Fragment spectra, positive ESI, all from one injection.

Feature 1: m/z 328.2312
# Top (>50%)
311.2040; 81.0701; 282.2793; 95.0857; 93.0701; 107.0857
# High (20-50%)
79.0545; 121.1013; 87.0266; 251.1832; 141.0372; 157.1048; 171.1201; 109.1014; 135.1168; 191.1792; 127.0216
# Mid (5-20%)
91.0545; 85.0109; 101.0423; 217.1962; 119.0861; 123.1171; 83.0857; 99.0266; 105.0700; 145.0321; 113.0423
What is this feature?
The ion is C18H34NO2S+. Confidence 0.94. tR 230 s.

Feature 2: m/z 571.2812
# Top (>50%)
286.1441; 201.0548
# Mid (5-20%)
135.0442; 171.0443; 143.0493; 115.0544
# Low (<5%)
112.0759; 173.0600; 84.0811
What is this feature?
The ion is C34H39N2O6+. Likely class: Benzodioxoles. Confidence 1.00. tR 231 s.

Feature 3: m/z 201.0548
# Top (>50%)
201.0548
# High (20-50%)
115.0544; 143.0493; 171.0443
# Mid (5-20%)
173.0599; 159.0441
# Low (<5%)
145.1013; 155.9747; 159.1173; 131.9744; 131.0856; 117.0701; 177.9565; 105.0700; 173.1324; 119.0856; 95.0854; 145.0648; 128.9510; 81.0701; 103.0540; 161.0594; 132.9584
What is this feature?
The ion is C12H9O3+. Confidence 1.00. tR 232 s.

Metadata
The study covers: Homo sapiens, Solanum lycopersicum
Instrument: Q Exactive
Group: mixture percent fecal 1_fecal 2_tomato_serum: 0_50_0_50
Material: mixture of extracts
Extract: 70/30 methanol/water, SPE
Method: C18-RTshift chromatography, positive mode, Q Exactive
Data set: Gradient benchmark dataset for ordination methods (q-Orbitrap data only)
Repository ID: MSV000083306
